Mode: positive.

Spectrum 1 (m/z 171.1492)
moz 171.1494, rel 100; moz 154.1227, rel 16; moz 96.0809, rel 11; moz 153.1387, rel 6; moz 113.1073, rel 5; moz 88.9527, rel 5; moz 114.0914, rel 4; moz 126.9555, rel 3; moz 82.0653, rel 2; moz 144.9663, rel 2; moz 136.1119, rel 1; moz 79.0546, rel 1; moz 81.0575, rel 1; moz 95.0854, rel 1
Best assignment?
Fragments: 154.1227 C9H16NO+, 153.1387 C9H17N2+, 114.0914 C6H12NO+, 113.1073 C6H13N2+, 96.0809 C6H10N+, 82.0653 C5H8N+. Likely formula C9H18N2O ([M+H]+, ion C9H19N2O+). Retention 21 s.

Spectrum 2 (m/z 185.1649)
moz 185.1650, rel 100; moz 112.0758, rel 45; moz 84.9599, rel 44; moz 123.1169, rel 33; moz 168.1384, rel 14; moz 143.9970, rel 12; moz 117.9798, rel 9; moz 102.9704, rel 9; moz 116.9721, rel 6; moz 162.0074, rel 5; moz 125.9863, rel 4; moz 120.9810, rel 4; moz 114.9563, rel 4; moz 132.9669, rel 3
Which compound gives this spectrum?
Ion formula C10H21N2O+; adduct and structure open. Retention 22 s.

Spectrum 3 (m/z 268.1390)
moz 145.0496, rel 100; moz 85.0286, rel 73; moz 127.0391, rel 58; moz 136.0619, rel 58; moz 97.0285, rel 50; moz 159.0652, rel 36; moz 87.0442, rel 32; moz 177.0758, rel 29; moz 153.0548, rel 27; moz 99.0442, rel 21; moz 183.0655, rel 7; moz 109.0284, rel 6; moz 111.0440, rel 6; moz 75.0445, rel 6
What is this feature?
Fragments: 159.0652 C7H11O4+, 145.0496 C6H9O4+, 127.0391 C6H7O3+, 97.0285 C5H5O2+, 87.0442 C4H7O2+, 85.0286 C4H5O2+. Likely formula C10H18O7 ([M+NH4]+, ion C10H22NO7+). Retention 27 s.

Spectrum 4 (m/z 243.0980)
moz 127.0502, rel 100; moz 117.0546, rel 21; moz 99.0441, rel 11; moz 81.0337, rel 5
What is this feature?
Peaks explained: 127.0502 C5H7N2O2+, 117.0546 C5H9O3+, 99.0441 C5H7O2+, 81.0337 C5H5O+. Neutral formula C10H14N2O5 ([M+H]+); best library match Thymidine, SMILES Cc1cn(C2CC(O)C(CO)O2)c(=O)[nH]c1=O. Isomers are not excluded. Retention 31 s.

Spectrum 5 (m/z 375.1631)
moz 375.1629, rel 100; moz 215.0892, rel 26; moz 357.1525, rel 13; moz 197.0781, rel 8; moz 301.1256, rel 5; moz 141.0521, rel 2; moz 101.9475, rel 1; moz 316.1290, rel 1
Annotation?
Likely formula C15H28O9 ([M+Na]+, ion C15H28NaO9+). Retention 34 s.

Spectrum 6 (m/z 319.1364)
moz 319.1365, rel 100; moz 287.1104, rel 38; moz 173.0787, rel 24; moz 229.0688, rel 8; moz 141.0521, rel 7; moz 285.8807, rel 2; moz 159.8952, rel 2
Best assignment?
Likely formula C12H24O8 ([M+Na]+, ion C12H24NaO8+). Retention 37 s.

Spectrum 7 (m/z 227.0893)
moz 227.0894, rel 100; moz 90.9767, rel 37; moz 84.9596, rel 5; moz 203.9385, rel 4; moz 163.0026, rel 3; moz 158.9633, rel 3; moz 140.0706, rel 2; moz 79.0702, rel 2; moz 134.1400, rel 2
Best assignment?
Not annotated. Retention 43 s.

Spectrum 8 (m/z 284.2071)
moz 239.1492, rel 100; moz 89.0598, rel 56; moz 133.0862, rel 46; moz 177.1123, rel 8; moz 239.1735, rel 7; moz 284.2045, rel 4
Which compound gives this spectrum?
Likely formula C12H26O6 ([M+NH4]+, ion C12H30NO6+). Retention 60 s.
Ranked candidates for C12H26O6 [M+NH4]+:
- 3,6,9,12,15-Pentaoxaheptadecan-1-ol, CCOCCOCCOCCOCCOCCO, p=51%
- other, p=49%

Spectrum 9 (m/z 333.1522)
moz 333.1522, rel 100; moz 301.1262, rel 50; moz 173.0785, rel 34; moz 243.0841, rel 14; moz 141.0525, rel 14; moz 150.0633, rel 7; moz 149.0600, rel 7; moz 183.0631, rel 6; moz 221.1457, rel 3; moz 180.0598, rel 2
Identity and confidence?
Fragments: 301.1262 C12H22NaO7+, 243.0841 C9H16NaO6+, 173.0785 C6H14NaO4+. Likely formula C13H26O8 ([M+Na]+, ion C13H26NaO8+). Retention 89 s.

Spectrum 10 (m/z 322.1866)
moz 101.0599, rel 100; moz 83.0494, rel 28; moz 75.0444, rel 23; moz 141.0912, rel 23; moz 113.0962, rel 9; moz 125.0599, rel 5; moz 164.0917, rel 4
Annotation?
Ion formula C14H28NO7+; adduct and structure open. Retention 95 s.

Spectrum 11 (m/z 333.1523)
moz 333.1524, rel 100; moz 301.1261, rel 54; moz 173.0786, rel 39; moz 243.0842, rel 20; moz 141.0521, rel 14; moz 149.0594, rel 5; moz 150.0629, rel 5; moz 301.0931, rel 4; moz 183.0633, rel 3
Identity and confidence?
Likely formula C13H26O8 ([M+Na]+, ion C13H26NaO8+). Retention 122 s.

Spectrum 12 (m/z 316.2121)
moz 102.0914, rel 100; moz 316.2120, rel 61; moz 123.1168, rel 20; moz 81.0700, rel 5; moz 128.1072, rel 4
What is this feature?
Fragments: 123.1168 C9H15+, 102.0914 C5H12NO+, 81.0700 C6H9+. Likely formula C16H29NO5 ([M+H]+, ion C16H30NO5+). Likely class: Fatty Acyls. Retention 128 s.
Ranked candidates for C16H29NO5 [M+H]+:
- COC(=O)CCC(=O)OCCN1C(C)(C)CC(O)CC1(C)C, p=11%
- CC1(C)CC(OC(=O)CCCC(=O)O)CC(C)(C)N1CCO (in silico), p=3%
- COC(=O)CCC(=O)OC1CC(C)(C)N(CCO)C(C)(C)C1 (in silico), p=3%
- other, p=83%

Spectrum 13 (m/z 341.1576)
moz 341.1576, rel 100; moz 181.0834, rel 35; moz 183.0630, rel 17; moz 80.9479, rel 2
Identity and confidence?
Peaks explained: 183.0630 C7H12NaO4+, 181.0834 C8H14NaO3+. Ion formula C15H26NaO7+; adduct and structure open. Retention 131 s.

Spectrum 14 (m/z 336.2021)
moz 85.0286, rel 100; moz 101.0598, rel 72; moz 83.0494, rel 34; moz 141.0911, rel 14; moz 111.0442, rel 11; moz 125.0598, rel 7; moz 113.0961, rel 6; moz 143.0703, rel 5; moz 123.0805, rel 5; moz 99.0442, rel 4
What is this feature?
Peaks explained: 141.0911 C8H13O2+, 101.0598 C5H9O2+, 85.0286 C4H5O2+, 83.0494 C5H7O+. Likely formula C15H26O7 ([M+NH4]+, ion C15H30NO7+). Retention 137 s.

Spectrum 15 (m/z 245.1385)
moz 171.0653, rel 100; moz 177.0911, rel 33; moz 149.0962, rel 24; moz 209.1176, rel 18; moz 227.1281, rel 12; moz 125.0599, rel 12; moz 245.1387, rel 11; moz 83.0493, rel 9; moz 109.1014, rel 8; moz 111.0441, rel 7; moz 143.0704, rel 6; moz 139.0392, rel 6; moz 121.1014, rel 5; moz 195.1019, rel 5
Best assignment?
Likely formula C12H20O5 ([M+H]+, ion C12H21O5+). Retention 138 s.

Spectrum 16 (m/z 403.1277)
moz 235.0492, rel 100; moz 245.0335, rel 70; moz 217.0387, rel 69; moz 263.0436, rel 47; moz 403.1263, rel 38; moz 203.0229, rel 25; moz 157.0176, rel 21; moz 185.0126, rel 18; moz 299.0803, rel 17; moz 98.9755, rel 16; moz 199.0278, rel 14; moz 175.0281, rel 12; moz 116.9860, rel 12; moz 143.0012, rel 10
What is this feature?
Unknown. Retention 138 s.

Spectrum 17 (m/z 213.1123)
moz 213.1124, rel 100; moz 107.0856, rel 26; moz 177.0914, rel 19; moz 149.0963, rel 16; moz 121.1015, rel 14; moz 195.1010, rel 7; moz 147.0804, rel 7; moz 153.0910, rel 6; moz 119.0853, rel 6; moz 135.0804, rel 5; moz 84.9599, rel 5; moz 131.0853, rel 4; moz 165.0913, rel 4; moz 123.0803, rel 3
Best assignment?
Likely formula C11H16O4 ([M+H]+, ion C11H17O4+). Retention 139 s.

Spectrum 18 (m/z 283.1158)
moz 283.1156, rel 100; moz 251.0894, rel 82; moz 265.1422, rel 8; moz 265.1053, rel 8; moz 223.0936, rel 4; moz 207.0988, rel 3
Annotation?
Likely formula C12H20O6 ([M+Na]+, ion C12H20NaO6+). Retention 139 s.

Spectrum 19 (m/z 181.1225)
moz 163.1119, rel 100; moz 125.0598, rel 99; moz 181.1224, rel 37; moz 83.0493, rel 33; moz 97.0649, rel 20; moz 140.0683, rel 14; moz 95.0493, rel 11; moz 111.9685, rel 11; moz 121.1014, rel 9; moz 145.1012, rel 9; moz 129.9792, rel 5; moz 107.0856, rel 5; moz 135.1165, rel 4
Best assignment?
Main product ions: 163.1119 C11H15O+, 125.0598 C7H9O2+, 121.1014 C9H13+, 97.0649 C6H9O+, 95.0493 C6H7O+, 83.0493 C5H7O+. Ion formula C11H17O2+; adduct and structure open. Retention 148 s.

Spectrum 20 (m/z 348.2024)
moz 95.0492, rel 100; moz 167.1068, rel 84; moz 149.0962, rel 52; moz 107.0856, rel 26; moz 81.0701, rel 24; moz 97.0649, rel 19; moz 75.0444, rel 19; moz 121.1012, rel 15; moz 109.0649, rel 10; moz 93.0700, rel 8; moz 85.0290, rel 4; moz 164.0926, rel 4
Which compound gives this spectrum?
Likely formula C16H26O7 ([M+NH4]+, ion C16H30NO7+). Retention 152 s.

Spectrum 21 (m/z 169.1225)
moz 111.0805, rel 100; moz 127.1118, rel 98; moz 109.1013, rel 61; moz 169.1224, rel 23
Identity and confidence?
Ion formula C10H17O2+; adduct and structure open. Retention 155 s.

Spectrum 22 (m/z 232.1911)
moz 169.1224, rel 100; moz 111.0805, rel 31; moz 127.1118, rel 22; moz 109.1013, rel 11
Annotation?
Likely formula C12H22O3 ([M+NH4]+, ion C12H26NO3+). Retention 155 s.

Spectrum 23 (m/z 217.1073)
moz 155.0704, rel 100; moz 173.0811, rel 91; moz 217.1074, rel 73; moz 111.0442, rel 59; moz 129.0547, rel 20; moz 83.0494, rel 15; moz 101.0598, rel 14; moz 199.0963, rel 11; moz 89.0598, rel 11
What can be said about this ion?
Ion formula C10H17O5+; adduct and structure open. Retention 156 s.

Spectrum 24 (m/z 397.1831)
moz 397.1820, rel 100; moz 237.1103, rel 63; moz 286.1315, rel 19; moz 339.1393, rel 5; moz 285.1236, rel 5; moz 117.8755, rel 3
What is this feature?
Ion formula C18H30NaO8+; adduct and structure open. Retention 156 s.
Ranked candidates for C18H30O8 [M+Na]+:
- COC1CCC2(OC)OC(C3CC4OC(OC)CCC4(OC)O3)CC2O1, p=15%
- other, p=85%

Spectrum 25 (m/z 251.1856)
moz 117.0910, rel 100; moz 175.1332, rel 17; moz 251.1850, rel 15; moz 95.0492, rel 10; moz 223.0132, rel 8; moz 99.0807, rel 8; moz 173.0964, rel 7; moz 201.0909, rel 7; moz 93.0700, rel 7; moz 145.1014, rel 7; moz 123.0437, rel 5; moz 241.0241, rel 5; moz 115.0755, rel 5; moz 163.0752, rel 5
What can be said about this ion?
Likely formula C12H26O5 ([M+H]+, ion C12H27O5+). Likely class: Organooxygen compounds. Retention 160 s.
Ranked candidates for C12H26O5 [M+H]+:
- Tetrapropylene glycol, CC(O)COC(C)COC(C)COC(C)CO, p=16%
- 3-[3-[3-(3-hydroxypropoxy)propoxy]propoxy]propan-1-ol, OCCCOCCCOCCCOCCCO, p=7%
- CC(O)COC(C)COCC(C)OCC(C)O, p=6%
- CC(O)COCC(C)OC(C)COCC(C)O, p=4%
- other, p=67%

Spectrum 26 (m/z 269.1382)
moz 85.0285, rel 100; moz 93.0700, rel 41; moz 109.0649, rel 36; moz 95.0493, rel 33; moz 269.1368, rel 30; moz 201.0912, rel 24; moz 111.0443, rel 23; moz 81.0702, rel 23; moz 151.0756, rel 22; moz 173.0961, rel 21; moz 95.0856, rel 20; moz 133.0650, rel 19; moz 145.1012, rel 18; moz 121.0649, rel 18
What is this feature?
Ion formula C14H21O5+; adduct and structure open. Retention 160 s.

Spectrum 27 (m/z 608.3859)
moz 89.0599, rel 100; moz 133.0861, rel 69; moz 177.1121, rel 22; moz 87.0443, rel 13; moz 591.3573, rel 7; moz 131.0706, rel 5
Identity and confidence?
C26H54O14, [M+NH4]+: HO-PEG13-OH or an isomer (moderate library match). OCCOCCOCCOCCOCCOCCOCCOCCOCCOCCOCCOCCOCCO. Retention 160 s.

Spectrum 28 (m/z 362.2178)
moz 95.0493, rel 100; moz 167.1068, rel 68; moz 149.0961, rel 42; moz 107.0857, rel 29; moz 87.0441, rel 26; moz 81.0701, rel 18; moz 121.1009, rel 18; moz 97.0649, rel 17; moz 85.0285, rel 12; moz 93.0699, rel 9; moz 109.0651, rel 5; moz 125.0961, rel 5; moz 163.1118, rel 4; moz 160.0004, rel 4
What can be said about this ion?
Peaks explained: 167.1068 C10H15O2+, 95.0493 C6H7O+. Best ion formula, uncertain: C17H32NO7+. Retention 163 s.

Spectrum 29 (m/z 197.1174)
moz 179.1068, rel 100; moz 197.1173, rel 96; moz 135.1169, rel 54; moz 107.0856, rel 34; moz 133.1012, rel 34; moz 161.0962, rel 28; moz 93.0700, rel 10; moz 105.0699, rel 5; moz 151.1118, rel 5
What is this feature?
Neutral losses: H2O (water) to 179.1068. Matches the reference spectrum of Loliolide. Formula C11H16O3, ion [M+H]+, structure CC1(C)CC(O)CC2(C)OC(=O)C=C12. Stereochemistry is not determined. Retention 164 s.

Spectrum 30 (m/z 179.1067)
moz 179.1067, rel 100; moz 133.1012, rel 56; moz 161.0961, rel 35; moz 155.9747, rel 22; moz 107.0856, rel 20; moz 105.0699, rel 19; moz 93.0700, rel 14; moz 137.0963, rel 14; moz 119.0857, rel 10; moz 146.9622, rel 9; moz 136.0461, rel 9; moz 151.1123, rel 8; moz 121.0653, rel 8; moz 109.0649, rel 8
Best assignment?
Ion formula C11H15O2+; adduct and structure open. May be an in-source fragment. Retention 166 s.

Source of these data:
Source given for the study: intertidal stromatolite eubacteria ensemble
Mass spectrometer: Q Exactive
Preparation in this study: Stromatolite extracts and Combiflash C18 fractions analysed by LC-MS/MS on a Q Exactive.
Run details: setting: intertidal pool
Study: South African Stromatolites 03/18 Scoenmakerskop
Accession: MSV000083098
